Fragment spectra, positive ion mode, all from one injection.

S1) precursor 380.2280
55.0548, 0.30 (C4H7+);
57.0340, 0.39 (C3H5O+);
59.0496, 0.34 (C3H7O+);
69.0702, 0.19 (C5H9+);
71.0495, 0.20 (C4H7O+);
73.0651, 0.23 (C4H9O+);
95.0856, 0.24 (C7H11+);
97.0649, 1.00 (C6H9O+);
99.0442, 0.65 (C5H7O2+);
101.0598, 0.55 (C5H9O2+);
111.0806, 0.33 (C7H11O+);
113.0599, 0.23 (C6H9O2+);
115.0756, 0.22 (C6H11O2+);
123.0807, 0.48
Interpretation: C17H34NO8+; most likely C17H30O8 as [M+NH4]+. No structure assigned. (p = 0.97). RT = 3.4 min

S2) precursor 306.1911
55.0548, 0.05 (C4H7+);
57.0340, 0.07 (C3H5O+);
59.0496, 0.08 (C3H7O+);
67.0546, 0.11 (C5H7+);
69.0702, 0.13 (C5H9+);
71.0494, 0.07 (C4H7O+);
79.0544, 0.07 (C6H7+);
95.0492, 0.08 (C6H7O+);
97.0649, 0.31 (C6H9O+);
99.0442, 0.09 (C5H7O2+);
101.0598, 0.12 (C5H9O2+);
111.0806, 0.16 (C7H11O+ (loss of C7H17NO5));
113.0599, 1.00 (C6H9O2+ (loss of C8H19NO4));
114.0633, 0.07
Interpretation: C14H28NO6+; most likely C14H24O6 as [M+NH4]+. No structure assigned. (p = 0.97). RT = 3.5 min

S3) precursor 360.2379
74.0967, 0.64;
95.0856, 0.49 (C7H11+);
97.0649, 0.92 (C6H9O+);
99.0442, 1.00 (C5H7O2+);
101.0598, 0.38 (C5H9O2+);
109.0650, 0.30 (C7H9O+);
111.0807, 0.39 (C7H11O+);
113.0599, 0.39 (C6H9O2+);
115.0756, 0.34 (C6H11O2+);
121.1014, 0.38;
123.0807, 0.89;
125.0600, 0.25 (C7H9O2+);
137.0966, 0.31 (C9H13O+);
157.0859, 0.34 (C8H13O3+)
Interpretation: The ion is C18H34NO6+. (p = 0.93). RT = 3.5 min

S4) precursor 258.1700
111.0806, 0.55 (C7H11O+ (loss of C6H13NO3));
112.0839, 0.05;
113.0599, 1.00 (C6H9O2+ (loss of C7H15NO2));
114.0632, 0.08;
121.1014, 0.05;
177.1277, 0.09 (C12H17O+ (loss of CH7NO3));
195.1385, 0.11 (C12H19O2+ (loss of CH5NO2));
205.1227, 0.07 (C13H17O2+ (loss of 2 H2O + NH3));
223.1330, 0.34 (C13H19O3+ (loss of H2O + NH3));
224.1365, 0.05;
241.1436, 0.31 (C13H21O4+ (loss of NH3));
242.1473, 0.05;
258.1702, 0.03 (precursor)
Interpretation: The ion is C13H24NO4+. Class: Lactones. (p = 1.00). RT = 3.4 min

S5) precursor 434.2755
74.0967, 0.20;
95.0856, 0.34 (C7H11+);
97.0649, 1.00 (C6H9O+);
99.0441, 0.58 (C5H7O2+);
101.0599, 0.62 (C5H9O2+);
109.0650, 0.34 (C7H9O+);
111.0806, 0.23 (C7H11O+);
113.0598, 0.26 (C6H9O2+);
115.0756, 0.26 (C6H11O2+);
121.1015, 0.19;
123.0806, 0.67;
137.0965, 0.23 (C9H13O+);
139.0757, 0.19 (C8H11O2+);
169.0860, 0.45 (C9H13O3+)
Interpretation: Best ion formula, uncertain: C21H40NO8+. (p = 0.89). RT = 3.4 min

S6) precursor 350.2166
55.0548, 0.30 (C4H7+);
59.0496, 0.23 (C3H7O+);
95.0856, 0.26 (C7H11+);
97.0649, 1.00 (C6H9O+);
99.0442, 0.42 (C5H7O2+);
99.0805, 0.24 (C6H11O+);
101.0599, 0.46 (C5H9O2+);
109.0651, 0.29 (C7H9O+);
111.0807, 0.38 (C7H11O+);
113.0600, 0.51 (C6H9O2+);
115.0756, 0.81 (C6H11O2+);
123.0807, 0.49;
125.0600, 0.25 (C7H9O2+);
271.0602, 0.74
Interpretation: C16H32NO7+; most likely C16H28O7 as [M+NH4]+. No structure assigned. (p = 0.92). RT = 3.4 min

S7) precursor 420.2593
93.0700, 0.17 (C7H9+);
95.0856, 0.37 (C7H11+);
97.0649, 1.00 (C6H9O+);
99.0441, 0.58 (C5H7O2+);
99.0805, 0.19 (C6H11O+);
101.0598, 0.42 (C5H9O2+);
109.0649, 0.22 (C7H9O+);
111.0807, 0.30 (C7H11O+);
113.0599, 0.76 (C6H9O2+);
115.0756, 0.43 (C6H11O2+);
121.1014, 0.20;
123.0807, 0.79;
137.0966, 0.20 (C9H13O+);
169.0860, 0.15 (C9H13O3+)
Interpretation: C20H38NO8+; most likely C20H34O8 as [M+NH4]+. No structure assigned. (p = 0.93). RT = 3.4 min

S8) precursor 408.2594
55.0547, 0.27 (C4H7+);
57.0340, 0.28 (C3H5O+);
59.0496, 0.21 (C3H7O+);
69.0702, 0.19 (C5H9+);
71.0495, 0.20 (C4H7O+);
73.0652, 0.20 (C4H9O+);
95.0856, 0.27 (C7H11+);
97.0649, 1.00 (C6H9O+);
99.0442, 0.58 (C5H7O2+);
101.0599, 0.43 (C5H9O2+);
111.0806, 0.37 (C7H11O+);
113.0598, 0.26 (C6H9O2+);
115.0756, 0.36 (C6H11O2+);
123.0807, 0.51
Interpretation: C19H38NO8+; most likely C19H34O8 as [M+NH4]+. No structure assigned. (p = 0.96). RT = 3.4 min

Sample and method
Source: Mus musculus
MS platform: Q Exactive
Study design: Germ-free reporter mice were mono-colonized with individual gut bacterial strains, and fecal metabolomes were profiled by LC-MS/MS. Germ-free and SPF mice and blanks are included as references.
Sample metadata: treatment: mono-colonized with Bacteroides uniformis; material: feces
Project: Mono-Colonized GF Reporter Mice
Keywords: Germ-free, Mouse
